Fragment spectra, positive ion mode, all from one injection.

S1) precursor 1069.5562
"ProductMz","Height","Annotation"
"71.0494","21.2","C4H7O+"
"85.0285","77.7","C4H5O2+"
"95.0854","27.8","C7H11+"
"109.1012","22.0","C8H13+"
"127.0387","61.4","C6H7O3+"
"141.0178","30.6","C6H5O4+"
"145.0496","91.0","C6H9O4+"
"177.1638","30.6","C13H21+"
"189.1642","24.8","C14H21+"
"201.1635","33.7","C15H21+"
"203.1797","23.7","C15H23+"
"217.1959","32.6","C16H25+"
"405.3506","25.7","C30H45+"
"423.3613","100.0","C30H47O+"
[M+H]+ of C54H84O21: Soyasaponin bg, CC1=C(O)C(=O)CC(OC2CC(C)(C)CC3C4=CCC5C6(C)CCC(OC7OC(C(=O)O)C(O)C(O)C7OC7OC(CO)C(O)C(O)C7OC7OC(C)C(O)C(O)C7O)C(C)(CO)C6CCC5(C)C4(C)CCC23C)O1, or an isomer much like it. Retention 5.3 min.
Ranked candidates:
- 0.21 Soyasaponin bg, CC1=C(O)C(=O)CC(OC2CC(C)(C)CC3C4=CCC5C6(C)CCC(OC7OC(C(=O)O)C(O)C(O)C7OC7OC(CO)C(O)C(O)C7OC7OC(C)C(O)C(O)C7O)C(C)(CO)C6CCC5(C)C4(C)CCC23C)O1 as [M+H]+
- 0.03 Primulic acid, CC1OC(OC2C(OC3CCC4(C)C(CCC5(C)C4CC=C4C6CC(C)(C)CCC6(CO)C(O)CC45C)C3(C)C)OC(C(=O)O)C(OC3OC(COC4OC(CO)C(O)C(O)C4O)C(O)C(O)C3O)C2O)C(O)C(O)C1O as [M+H-2H2O]+
- 0.76 something else

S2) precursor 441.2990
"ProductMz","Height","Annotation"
"81.0700","59.5","C6H9+"
"95.0855","100.0","C7H11+"
"107.0855","57.2","C8H11+"
"109.1011","74.2","C8H13+"
"119.0854","74.0","C9H11+"
"121.1009","61.3","C9H13+"
"133.1012","50.6","C10H13+"
"135.1164","54.8","C10H15+"
"147.1166","51.0","C11H15+"
"159.1163","50.3","C12H15+"
"161.1320","58.0","C12H17+"
"173.1329","78.5","C13H17+"
"175.1487","48.8","C13H19+"
"187.1479","55.8","C14H19+"
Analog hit: Asiatic Acid | CC1CCC2(C(=O)O)CCC3(C)C(=CCC4C5(C)CC(O)C(O)C(C)(CO)C5CCC43C)C2C1C | [M+H-H2O]+ | delta -30.0470 | -C2H6. That gives C28H41O4+. The link is tentative. Retention 5.4 min.

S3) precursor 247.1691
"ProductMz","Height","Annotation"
"81.0701","21.4","C6H9+"
"95.0855","18.8","C7H11+"
"105.0699","43.1","C8H9+"
"107.0854","12.2","C8H11+"
"119.0855","41.8","C9H11+"
"131.0853","12.0","C10H11+"
"133.1011","22.5","C10H13+"
"145.1010","19.8","C11H13+"
"147.1168","31.2","C11H15+"
"159.1169","15.5","C12H15+ (loss of C4H8O2)"
"187.1480","48.7","C14H19+ (loss of C2H4O2)"
"211.1480","28.4","C16H19+ (loss of 2 H2O)"
"229.1593","16.3","C16H21O+ (loss of H2O)"
"247.1691","100.0","precursor"
Ion formula C16H23O2+; adduct and structure open. Retention 5.1 min.

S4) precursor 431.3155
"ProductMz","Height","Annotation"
"105.0699","10.0","C8H9+"
"107.0856","12.5","C8H11+"
"113.0599","10.0","C6H9O2+"
"133.1013","9.8","C10H13+"
"147.1167","14.9","C11H15+"
"159.1168","17.3","C12H15+"
"173.1325","11.1","C13H17+"
"253.1950","38.6","C19H25+"
"271.2054","100.0","C19H27O+"
"272.2087","9.7",""
"289.2156","88.0","C19H29O2+"
"373.2735","17.5","C24H37O3+ (loss of C3H6O)"
"413.3045","13.4","C27H41O3+ (loss of H2O)"
"431.3171","23.8","precursor"
Ion C27H43O4+, likely [M+H]+ of C27H42O4; structure open. Retention 5.2 min.
Ranked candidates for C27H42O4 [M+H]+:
- 0.13 1beta-Hydroxycrabbogenin, C=C1CCC2(OC1)OC1CC3C4CCC5CC(O)CC(O)C5(C)C4CCC3(C)C1C2C
- 0.87 something else

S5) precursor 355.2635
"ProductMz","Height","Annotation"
"81.0700","7.3","C6H9+"
"95.0856","6.7","C7H11+"
"105.0700","6.7","C8H9+"
"107.0855","7.5","C8H11+"
"119.0855","6.4","C9H11+"
"133.1011","7.2","C10H13+"
"145.1012","9.7","C11H13+"
"147.1168","7.1","C11H15+"
"159.1168","9.3","C12H15+"
"199.1481","7.7","C15H19+"
"213.1637","9.9","C16H21+"
"227.1795","10.9","C17H23+"
"337.2522","10.2","C24H33O+ (loss of H2O)"
"355.2633","100.0","precursor"
Ion formula C24H35O2+; adduct and structure open. Class: Steroids and steroid derivatives. Retention 5.5 min.

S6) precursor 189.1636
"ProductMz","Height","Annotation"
"81.0700","14.3","C6H9+"
"91.0541","8.4","C7H7+ (loss of C7H14)"
"93.0698","8.2","C7H9+ (loss of C7H12)"
"95.0855","20.7","C7H11+ (loss of C7H10)"
"105.0697","20.4","C8H9+ (loss of C6H12)"
"107.0855","13.9","C8H11+ (loss of C6H10)"
"119.0854","34.1","C9H11+ (loss of C5H10)"
"121.1008","9.0","C9H13+ (loss of C5H8)"
"133.1011","42.2","C10H13+ (loss of C4H8)"
"147.1167","24.7","C11H15+ (loss of C3H6)"
"149.0232","15.0",""
"161.1328","9.4","C12H17+ (loss of C2H4)"
"162.0548","28.4",""
"189.1635","100.0","precursor"
Ion formula C14H21+; adduct and structure open. Retention 5.3 min.
Ranked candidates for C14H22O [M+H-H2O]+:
- 0.09 C=C(C)C1CCC2(C)CCC(O)C=C2C1
- 0.03 CC1(O)CCC2C=CCC3C(C21)C3(C)C (in silico)
- 0.03 CC1=CC2(C=CC(C)O2)C(C(C)C)CC1
- 0.85 something else

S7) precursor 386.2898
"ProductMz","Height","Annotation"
"60.0813","14.8","C3H10N+"
"67.0547","15.5","C5H7+"
"81.0701","15.6","C6H9+"
"83.0856","18.9","C6H11+"
"85.0285","20.5","C4H5O2+"
"95.0854","70.1","C7H11+"
"97.1011","6.1","C7H13+"
"109.1011","64.2","C8H13+"
"123.1167","5.4","C9H15+"
"165.1637","15.3","C12H21+"
"183.1741","25.5","C12H23O+"
"229.1080","16.1","C11H17O5+"
"231.1241","7.0",""
"386.2900","100.0","precursor"
Ion formula C21H40NO5+; adduct and structure open. Retention 5.2 min.

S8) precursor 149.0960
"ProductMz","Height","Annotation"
"55.0183","2.2","C3H3O+ (loss of C7H10)"
"65.0389","4.6","C5H5+ (loss of C5H8O)"
"69.0338","2.3","C4H5O+ (loss of C6H8)"
"69.0702","5.9","C5H9+ (loss of C5H4O)"
"79.0545","10.8","C6H7+ (loss of C4H6O)"
"81.0701","9.2","C6H9+ (loss of C4H4O)"
"91.0544","9.5","C7H7+ (loss of C3H6O)"
"93.0699","40.7","C7H9+ (loss of C3H4O)"
"105.0699","10.5","C8H9+ (loss of C2H4O)"
"107.0856","33.9","C8H11+ (loss of C2H2O)"
"121.0284","17.2",""
"121.1011","33.1","C9H13+ (loss of CO)"
"131.0853","17.3","C10H11+ (loss of H2O)"
"149.0961","100.0","precursor"
Ion formula C10H13O+; adduct and structure open. Retention 5.3 min.

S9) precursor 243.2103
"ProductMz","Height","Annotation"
"71.0858","9.2","C5H11+"
"91.0541","13.0","C7H7+"
"95.0854","14.0","C7H11+"
"105.0698","13.3","C8H9+"
"121.1009","10.1","C9H13+"
"131.0856","19.1","C10H11+"
"135.1168","10.2","C10H15+"
"145.1013","18.5","C11H13+ (loss of C7H14)"
"147.1168","14.8","C11H15+ (loss of C7H12)"
"159.1166","16.7","C12H15+ (loss of C6H12)"
"161.1328","12.0","C12H17+ (loss of C6H10)"
"173.1322","13.5","C13H17+ (loss of C5H10)"
"187.1479","11.5","C14H19+ (loss of C4H8)"
"243.2108","100.0","precursor"
Ion formula C18H27+; adduct and structure open. Retention 5.4 min.
Ranked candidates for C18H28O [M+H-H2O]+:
- 0.04 CCC=CCC=CCC=CC=CC(O)CC=CCC (in silico)
- 0.03 CCC=CCC=CC=CC(O)CC=CCC=CCC (in silico)
- 0.03 CCC=CCC=CCC=CCC=CC=CC(O)CC (in silico)
- 0.90 something else

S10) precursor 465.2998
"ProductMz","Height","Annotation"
"95.0855","40.9","C7H11+"
"107.0853","32.0","C8H11+"
"119.0855","35.2","C9H11+"
"121.1010","27.3","C9H13+"
"133.1011","35.7","C10H13+"
"145.1010","36.8","C11H13+"
"159.1169","81.3","C12H15+"
"171.1167","34.9","C13H15+"
"173.1330","40.4","C13H17+"
"185.1327","54.2","C14H17+"
"187.1480","25.9","C14H19+"
"199.1478","28.2","C15H19+"
"419.2968","45.0",""
"465.2986","100.0","precursor"
Ion formula C30H41O4+; adduct and structure open. Retention 5.4 min.

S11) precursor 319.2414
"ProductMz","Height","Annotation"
"81.0701","8.1","C6H9+"
"93.0700","3.1","C7H9+"
"95.0854","14.2","C7H11+"
"123.1171","2.7","C9H15+"
"159.1176","3.1","C12H15+"
"171.1170","9.6","C13H15+"
"209.1328","11.1","C16H17+"
"211.1480","3.5","C16H19+"
"223.1481","8.4","C17H19+ (loss of C7H12)"
"225.1629","4.7","C17H21+ (loss of C7H10)"
"237.1642","5.0","C18H21+ (loss of C6H10)"
"263.1794","4.2","C20H23+ (loss of C4H8)"
"277.1962","3.1","C21H25+ (loss of C3H6)"
"319.2425","100.0","precursor"
Ion formula C24H31+; adduct and structure open. Retention 5.4 min.

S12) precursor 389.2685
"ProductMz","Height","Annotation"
"81.0703","13.3","C6H9+"
"86.0602","15.8",""
"119.0851","10.9","C9H11+"
"132.0658","28.7",""
"145.1017","13.4","C11H13+"
"147.1171","70.1","C11H15+"
"161.1329","11.7","C12H17+"
"199.1488","12.7","C15H19+"
"213.1647","10.8","C16H21+"
"307.2410","22.2","C23H31+ (loss of CH6O4)"
"325.2532","100.0","C23H33O+ (loss of CH2O2 + H2O)"
"335.2392","10.8",""
"353.2478","41.3","C24H33O2+ (loss of 2 H2O)"
"371.2583","64.7","C24H35O3+ (loss of H2O)"
Ion formula C24H37O4+; adduct and structure open. Retention 5.5 min.

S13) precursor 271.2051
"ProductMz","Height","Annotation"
"81.0701","11.3","C6H9+"
"93.0700","4.6","C7H9+"
"107.0854","6.6","C8H11+"
"109.1012","5.4","C8H13+"
"143.0859","10.2","C11H11+"
"145.1015","12.6","C11H13+"
"147.1167","17.6","C11H15+"
"157.1006","5.0","C12H13+"
"159.1166","19.8","C12H15+"
"171.1170","6.7","C13H15+"
"173.1321","15.9","C13H17+ (loss of C6H10O)"
"238.1716","3.9",""
"253.1952","46.8","C19H25+ (loss of H2O)"
"271.2054","100.0","precursor"
Ion formula C19H27O+; adduct and structure open. Retention 5.2 min.

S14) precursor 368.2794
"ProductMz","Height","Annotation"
"60.0812","8.2","C3H10N+"
"81.0700","10.6","C6H9+"
"85.0285","100.0","C4H5O2+"
"95.0855","19.9","C7H11+"
"105.0701","7.2","C8H9+"
"107.0853","9.8","C8H11+"
"109.1009","7.1","C8H13+"
"115.0332","9.9",""
"119.0861","10.2","C9H11+"
"131.0273","44.7",""
"157.0066","9.5",""
"161.1331","6.8","C12H17+"
"189.1645","7.6","C14H21+"
"368.2827","42.3","precursor"
Ion formula C21H38NO4+; adduct and structure open. Retention 5.4 min.

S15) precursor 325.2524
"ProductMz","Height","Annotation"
"95.0855","6.6","C7H11+"
"105.0699","9.4","C8H9+"
"107.0855","8.6","C8H11+"
"145.1012","28.5","C11H13+"
"147.1168","72.2","C11H15+"
"159.1168","7.9","C12H15+"
"161.1325","9.5","C12H17+"
"165.1279","8.0","C11H17O+"
"197.1326","6.9","C15H17+"
"199.1479","10.7","C15H19+"
"213.1638","7.7","C16H21+"
"215.1798","7.5","C16H23+"
"307.2416","20.6","C23H31+ (loss of H2O)"
"325.2524","100.0","precursor"
Ion formula C23H33O+; adduct and structure open. Retention 5.5 min.

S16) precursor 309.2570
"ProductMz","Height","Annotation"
"81.0701","10.6","C6H9+"
"93.0697","5.6","C7H9+"
"95.0856","8.9","C7H11+"
"107.0855","13.5","C8H11+"
"109.1010","7.0","C8H13+"
"119.0854","6.1","C9H11+"
"145.1010","14.4","C11H13+"
"147.1166","11.0","C11H15+"
"149.1322","8.5","C11H17+"
"161.1326","10.3","C12H17+"
"199.1486","10.6","C15H19+"
"201.1638","7.5","C15H21+"
"213.1638","11.8","C16H21+ (loss of C7H12)"
"309.2570","100.0","precursor"
Ion formula C23H33+; adduct and structure open. Another ion of the same compound would help confirm this. Retention 5.2 min.

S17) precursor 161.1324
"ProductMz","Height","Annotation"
"55.0547","3.7","C4H7+"
"67.0546","9.8","C5H7+ (loss of C7H10)"
"69.0702","5.9","C5H9+ (loss of C7H8)"
"79.0543","7.6","C6H7+ (loss of C6H10)"
"81.0700","21.7","C6H9+ (loss of C6H8)"
"91.0542","23.5","C7H7+ (loss of C5H10)"
"93.0699","14.0","C7H9+ (loss of C5H8)"
"95.0855","8.5","C7H11+ (loss of C5H6)"
"105.0698","61.0","C8H9+ (loss of C4H8)"
"107.0854","5.1","C8H11+ (loss of C4H6)"
"119.0855","58.7","C9H11+ (loss of C3H6)"
"133.1011","35.0","C10H13+ (loss of C2H4)"
"161.1324","100.0","precursor"
Ion formula C12H17+; adduct and structure open. Retention 5.1 min.

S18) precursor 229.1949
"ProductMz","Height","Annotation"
"93.0701","5.7","C7H9+"
"95.0855","16.1","C7H11+"
"105.0699","4.9","C8H9+"
"109.1011","4.4","C8H13+"
"119.0858","5.9","C9H11+"
"121.1012","13.1","C9H13+"
"133.1010","15.3","C10H13+ (loss of C7H12)"
"135.1166","4.9","C10H15+ (loss of C7H10)"
"145.1011","5.2","C11H13+ (loss of C6H12)"
"147.1166","13.5","C11H15+ (loss of C6H10)"
"159.1169","10.1","C12H15+ (loss of C5H10)"
"173.1326","15.2","C13H17+ (loss of C4H8)"
"187.1476","5.1","C14H19+ (loss of C3H6)"
"229.1951","100.0","precursor"
Ion formula C17H25+; adduct and structure open. Retention 5.3 min.

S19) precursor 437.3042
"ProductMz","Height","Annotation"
"95.0855","52.2","C7H11+"
"107.0854","43.0","C8H11+"
"119.0856","55.0","C9H11+"
"145.1009","43.0","C11H13+"
"147.1167","41.7","C11H15+"
"159.1170","44.3","C12H15+"
"173.1322","50.0","C13H17+"
"175.1485","36.9","C13H19+"
"185.1322","67.6","C14H17+"
"187.1483","78.9","C14H19+"
"191.1436","38.5","C13H19O+"
"199.1479","42.1","C15H19+"
"201.1639","43.7","C15H21+"
"437.3027","100.0","precursor"
Ion formula C29H41O3+; adduct and structure open. Retention 5.3 min.

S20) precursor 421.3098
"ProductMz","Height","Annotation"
"81.0702","26.5","C6H9+"
"95.0854","42.0","C7H11+"
"119.0855","39.4","C9H11+"
"121.1013","28.8","C9H13+"
"145.1010","40.3","C11H13+"
"159.1168","27.5","C12H15+"
"163.1480","31.6","C12H19+"
"173.1324","39.6","C13H17+"
"175.1479","34.7","C13H19+"
"185.1326","35.0","C14H17+"
"187.1481","56.0","C14H19+"
"199.1480","32.9","C15H19+"
"201.1634","38.2","C15H21+"
"421.3080","100.0","precursor"
Ion formula C29H41O2+; adduct and structure open. Retention 5.4 min.

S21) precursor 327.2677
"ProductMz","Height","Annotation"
"95.0856","9.0","C7H11+"
"107.0855","16.7","C8H11+"
"119.0855","8.6","C9H11+"
"121.1010","9.6","C9H13+"
"145.1011","9.3","C11H13+"
"147.1168","15.3","C11H15+"
"149.1325","12.1","C11H17+"
"159.1169","9.4","C12H15+"
"161.1325","17.2","C12H17+"
"201.1637","16.4","C15H21+"
"213.1636","8.9","C16H21+"
"215.1795","100.0","C16H23+"
"309.2570","32.5","C23H33+ (loss of H2O)"
"327.2679","83.6","precursor"
Ion formula C23H35O+; adduct and structure open. Retention 5.1 min.
Ranked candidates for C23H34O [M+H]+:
- 0.07 C=C1C=CCC23CCC4C(CCC5CC(O)CCC54C)C2CCC13
- 0.06 C#CC(C)C1CCC2C3CC=C4CC(O)CCC4(C)C3CCC12C
- 0.03 CC1CC(O)CC2CCC3=C4CCC5CCCCC5C4=CCC3C12
- 0.84 something else

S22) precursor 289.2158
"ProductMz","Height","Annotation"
"81.0698","25.3","C6H9+"
"95.0854","36.4","C7H11+"
"107.0854","28.5","C8H11+"
"109.1012","23.6","C8H13+"
"116.0705","25.0",""
"119.0856","20.5","C9H11+"
"121.1010","26.9","C9H13+"
"145.1013","24.0","C11H13+"
"147.1171","26.7","C11H15+"
"161.1329","21.9","C12H17+"
"253.1953","22.4","C19H25+ (loss of 2 H2O)"
"271.1696","21.9",""
"271.2043","33.9",""
"289.2158","100.0","precursor"
Ion formula C19H29O2+; adduct and structure open. Retention 5.1 min.

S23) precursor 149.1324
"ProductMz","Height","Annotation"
"55.0183","4.4",""
"67.0545","10.3","C5H7+ (loss of C6H10)"
"69.0701","10.2","C5H9+ (loss of C6H8)"
"79.0546","19.2","C6H7+ (loss of C5H10)"
"81.0700","30.7","C6H9+ (loss of C5H8)"
"91.0542","17.0","C7H7+ (loss of C4H10)"
"93.0699","83.3","C7H9+ (loss of C4H8)"
"94.0732","4.0",""
"105.0700","17.8","C8H9+ (loss of C3H8)"
"107.0856","60.4","C8H11+ (loss of C3H6)"
"121.0283","23.2",""
"121.1010","59.0","C9H13+ (loss of C2H4)"
"131.0856","19.2",""
"149.1324","100.0","precursor"
Ion formula C11H17+; adduct and structure open. Retention 5.4 min.

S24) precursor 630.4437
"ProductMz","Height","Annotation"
"59.0496","82.9","C3H7O+"
"103.0755","12.5","C5H11O2+"
"117.0912","10.2","C6H13O2+"
"131.0703","100.0","C6H11O3+"
Ion C30H64NO12+, likely [M+NH4]+ of C30H60O12; structure open. Retention 5.3 min.
Ranked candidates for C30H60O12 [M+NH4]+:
- 0.11 CC(O)COC(C)COC(C)COC(C)COC(C)COC(C)COC(C)COC(C)COC(C)COC(C)C(=O)O (in silico)
- 0.04 CC(O)COC(C)COC(C)COC(C)COC(C)COC(C)COC(C)COC(C)COC(C)COCCC(=O)O
- 0.85 something else

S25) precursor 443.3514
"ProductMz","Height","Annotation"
"81.0703","65.4","C6H9+"
"93.0701","29.3","C7H9+"
"95.0857","84.0","C7H11+"
"107.0858","61.1","C8H11+"
"109.1015","73.0","C8H13+"
"121.1015","30.6","C9H13+"
"123.1172","27.7","C9H15+"
"135.1175","54.5","C10H15+"
"144.1011","97.0",""
"147.1173","51.7","C11H15+"
"149.0961","100.0","C10H13O+"
"159.1174","28.3","C12H15+"
"161.1333","53.8","C12H17+"
"425.3425","84.4","C29H45O2+ (loss of H2O)"
Ion formula C29H47O3+; adduct and structure open. Retention 5.3 min.

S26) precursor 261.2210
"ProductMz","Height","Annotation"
"67.0545","18.1","C5H7+"
"79.0543","17.9","C6H7+"
"81.0700","24.4","C6H9+"
"93.0699","24.7","C7H9+"
"95.0855","26.6","C7H11+"
"107.0855","18.4","C8H11+"
"119.0854","21.1","C9H11+"
"121.1011","45.9","C9H13+"
"133.1011","25.0","C10H13+"
"135.1167","33.1","C10H15+"
"147.1167","22.9","C11H15+"
"161.1323","27.6","C12H17+"
"243.2109","30.3","C18H27+ (loss of H2O)"
"261.2210","100.0","precursor"
Ion formula C18H29O+; adduct and structure open. Retention 5.3 min.

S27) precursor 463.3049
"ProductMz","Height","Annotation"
"81.0701","5.5","C6H9+"
"99.0442","8.5","C5H7O2+"
"145.1011","5.3","C11H13+"
"147.1167","10.5","C11H15+"
"159.1170","5.2","C12H15+"
"173.1323","7.6","C13H17+"
"253.1949","45.3","C19H25+"
"271.2055","100.0","C19H27O+"
"272.2092","7.7",""
"289.2159","30.9","C19H29O2+"
Ion C27H43O6+, likely [M+H]+ of C27H42O6; structure open. Retention 5.2 min.

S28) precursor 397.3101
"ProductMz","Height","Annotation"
"81.0699","29.8","C6H9+"
"95.0858","33.6","C7H11+"
"105.0698","19.3","C8H9+"
"107.0856","22.6","C8H11+"
"115.0323","36.8",""
"119.0857","27.2","C9H11+"
"121.1010","19.3","C9H13+"
"131.0855","10.5","C10H11+"
"133.1011","19.3","C10H13+"
"135.1166","10.7","C10H15+"
"145.1015","26.4","C11H13+"
"149.1325","11.9","C11H17+"
"159.1165","36.9","C12H15+"
"397.3110","100.0","precursor"
Ion formula C27H41O2+; adduct and structure open. Class: Steroids and steroid derivatives. Retention 5.2 min.
Ranked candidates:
- 0.22 3beta,7alpha-Dihydroxy-5-cholestenoate, CC(CCCC(C)C1CCC2C3C(O)C=C4CC(O)CCC4(C)C3CCC12C)C(=O)O as [M+H-2H2O]+
- 0.04 CC(CCCC(C)C1CCC2C3C=CC4=CC(O)CCC4(C)C3CCC12C)C(=O)O as [M+H-H2O]+
- 0.04 3beta,4beta-dihydroxycholest-5-en-26-oate, CC(CCCC(C)C1CCC2C3CC=C4C(O)C(O)CCC4(C)C3CCC12C)C(=O)O as [M+H-2H2O]+
- 0.70 something else

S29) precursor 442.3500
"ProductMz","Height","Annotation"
"60.0812","15.7","C3H10N+"
"69.0701","10.0","C5H9+"
"81.0700","17.3","C6H9+"
"85.0285","100.0","C4H5O2+"
"95.0855","21.4","C7H11+"
"107.0853","10.3","C8H11+"
"109.1010","14.7","C8H13+"
"123.1168","13.9","C9H15+"
"133.1012","9.4","C10H13+"
"135.1167","10.1","C10H15+"
"144.1018","87.2","C7H14NO2+"
"149.0962","9.7","C10H13O+"
"161.1323","9.9","C12H17+"
"442.3521","76.7","precursor"
[M+H]+ of CAR 18:1;O, C25H47NO5 (rule-based lipid annotation). Only the carbons, unsaturation and extra oxygens of the chain are known. Retention 5.3 min.

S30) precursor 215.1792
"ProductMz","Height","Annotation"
"81.0701","6.8","C6H9+"
"93.0699","3.7","C7H9+"
"95.0855","5.7","C7H11+"
"105.0698","9.1","C8H9+"
"107.0855","8.2","C8H11+"
"119.0856","11.0","C9H11+ (loss of C7H12)"
"121.1010","6.1","C9H13+ (loss of C7H10)"
"131.0854","7.5","C10H11+ (loss of C6H12)"
"133.1012","11.3","C10H13+ (loss of C6H10)"
"145.1010","13.5","C11H13+ (loss of C5H10)"
"159.1168","16.9","C12H15+ (loss of C4H8)"
"173.1325","8.7","C13H17+ (loss of C3H6)"
"187.1477","5.9","C14H19+ (loss of C2H4)"
"215.1794","100.0","precursor"
Ion formula C16H23+; adduct and structure open. Retention 5.1 min.

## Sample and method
Organism or sample type: Mus musculus
Acquired on: Q Exactive
This injection: material: stool; time: surgery; treatment: MV; extract: methanol-water (1:1); sleep: sleep deprivation; strain: C57BL/6N; method: C18 reverse phase, positive mode, Q Exactive; latitude and longitude as deposited: 42.06 N, 87.67 W
Dataset: ONR Primary - Stool
Tags: sleep, GNPS, ONR, Stool, Metabolomics
MassIVE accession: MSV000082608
